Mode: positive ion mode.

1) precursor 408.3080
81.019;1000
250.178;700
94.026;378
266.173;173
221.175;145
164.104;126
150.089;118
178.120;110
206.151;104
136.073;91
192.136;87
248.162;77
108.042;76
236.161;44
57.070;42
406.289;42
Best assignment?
No confident match or formula. RT = 576 s

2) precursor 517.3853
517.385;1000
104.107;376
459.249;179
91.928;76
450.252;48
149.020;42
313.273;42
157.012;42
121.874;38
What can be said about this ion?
No confident match or formula. RT = 583 s

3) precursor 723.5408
540.475;1000 C34H63NNaO2+
86.096;548 C5H12N+
146.982;543 C2H5NaO4P+
664.468;452 C36H68NNaO6P+ (C3H9N lost)
541.480;169
723.546;115 precursor
665.469;89
500.484;42 C34H62NO+
Best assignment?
Lipid SM 34:2;O2 (C39H77N2O6P, [M+Na]+); chains and positions are not fixed. RT = 610 s

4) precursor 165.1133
124.087;1000 C6H10N3+ (C2H3N lost)
165.114;891 precursor
83.060;792 C4H7N2+ (C4H6N2 lost)
148.087;684 C8H10N3+ (NH3 lost)
125.082;277 C5H9N4+ (C3H4 lost)
107.060;233 C6H7N2+ (C2H6N2 lost)
59.061;164 C2H7N2+
123.091;113 C7H11N2+ (CH2N2 lost)
125.071;80
147.092;67
149.071;66
149.082;53 C7H9N4+ (CH4 lost)
84.044;46
Best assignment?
Composition C8H13N4+; not identified further. RT = 576 s

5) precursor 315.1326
255.112;1000 C15H15N2O2+ (C2H4O2 lost)
297.124;285 C17H17N2O3+ (H2O lost)
227.118;137 C14H15N2O+ (C3H4O3 lost)
269.130;97
240.088;72
256.119;70
161.987;65
171.146;60
73.966;57
Annotation?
Ion C17H19N2O4+, likely [M+H]+ of C17H18N2O4; structure open. RT = 606 s

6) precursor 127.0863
85.076;1000 C4H9N2+ (C2H2O lost)
127.087;882 precursor
59.061;439 C2H7N2+ (C4H4O lost)
85.040;331 C3H5N2O+ (C3H6 lost)
69.034;230 C4H5O+ (C2H6N2 lost)
82.065;226 C5H8N+ (CH3NO lost)
58.066;191 C3H8N+ (C3H3NO lost)
68.050;168 C4H6N+ (C2H5NO lost)
99.092;155 C5H11N2+ (CO lost)
109.076;146 C6H9N2+ (H2O lost)
86.060;139 C4H8NO+ (C2H3N lost)
60.045;91 C2H6NO+ (C4H5N lost)
84.081;64 C5H10N+ (HNCO lost)
110.060;62 C6H8NO+ (NH3 lost)
69.070;48 C5H9+ (CH2N2O lost)
84.045;43 C4H6NO+ (C2H5N lost)
83.086;42
Annotation?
Composition C6H11N2O+; not identified further. RT = 583 s

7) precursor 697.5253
514.459;1000 C32H61NNaO2+
146.982;609 C2H5NaO4P+
86.096;588 C5H12N+
638.450;421 C34H66NNaO6P+ (C3H9N lost)
697.527;174 precursor
515.461;156
280.880;47
289.229;44
84.869;43
Annotation?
Lipid SM 32:1;O2 (C37H75N2O6P, [M+Na]+); chains and positions are not fixed. RT = 598 s

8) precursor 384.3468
338.341;1000 C22H44NO+ (CH2O2 lost)
83.086;346 C6H11+
69.070;304 C5H9+
97.101;275 C7H13+
321.315;259 C22H41O+ (CH5NO2 lost)
95.086;190 C7H11+
303.303;184
135.117;165 C10H15+
71.086;164 C5H11+
109.101;161 C8H13+
111.117;161 C8H15+
339.346;149
57.070;148 C4H9+
100.076;148 C5H10NO+
149.133;90 C11H17+
81.070;84 C6H9+
97.065;80 C6H9O+
123.117;77 C9H15+
128.107;77 C7H14NO+
163.148;65 C12H19+
111.081;62 C7H11O+
121.101;57 C9H13+
55.055;56 C4H7+
86.060;55 C4H8NO+
91.926;54
114.091;53 C6H12NO+
257.223;41
85.101;41 C6H13+
What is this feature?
Ion C23H46NO3+, likely [M+H]+ of C23H45NO3; structure open. RT = 587 s

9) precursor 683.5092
500.443;1000 C31H59NNaO2+
86.096;613 C5H12N+
624.436;557 C33H64NNaO6P+ (C3H9N lost)
146.982;507 C2H5NaO4P+
683.508;176 precursor
501.448;165
625.439;137
71.073;54
What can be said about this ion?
Ion C36H73N2NaO6P+, likely [M+Na]+ of C36H73N2O6P; structure open. Likely class: Sphingolipids. RT = 580 s

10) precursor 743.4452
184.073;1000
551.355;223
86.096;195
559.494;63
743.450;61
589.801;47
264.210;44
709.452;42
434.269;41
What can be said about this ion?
Not annotated. RT = 583 s

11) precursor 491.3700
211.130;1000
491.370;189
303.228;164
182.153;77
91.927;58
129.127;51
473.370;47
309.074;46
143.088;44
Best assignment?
Not annotated. RT = 585 s

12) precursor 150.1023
150.102;1000 precursor
109.076;275 C6H9N2+ (C2H3N lost)
110.084;205
133.076;165 C8H9N2+ (NH3 lost)
122.096;145
69.045;129 C3H5N2+ (C5H7N lost)
134.071;108 C7H8N3+ (CH4 lost)
83.060;105 C4H7N2+ (C4H5N lost)
110.060;88
110.071;83 C5H8N3+ (C3H4 lost)
123.091;60 C7H11N2+ (HCN lost)
68.050;35 C4H6N+ (C4H6N2 lost)
87.004;32
93.044;25 C5H5N2+ (C3H7N lost)
108.080;25 C7H10N+ (CH2N2 lost)
108.055;22 C5H6N3+ (C3H6 lost)
81.045;20 C4H5N2+ (C4H7N lost)
113.964;16
141.066;15
127.110;14
77.968;13
82.065;13 C5H8N+ (C3H4N2 lost)
62.015;12
Best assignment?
Composition C8H12N3+; not identified further. RT = 591 s

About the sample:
Organism: Homo sapiens
Instrument: Q Exactive
Preparation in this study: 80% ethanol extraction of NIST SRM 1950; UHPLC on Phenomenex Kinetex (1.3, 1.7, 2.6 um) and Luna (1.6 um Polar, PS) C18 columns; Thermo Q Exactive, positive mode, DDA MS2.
Method: Luna 1.6 um C18 Polar
Extract: 80% ethanol
Material: serum (NIST SRM 1950)
Dose: dilution factor 1
Study: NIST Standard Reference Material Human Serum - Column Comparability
Tags: GNPS, NIST, Serum, Chromatography
Accession: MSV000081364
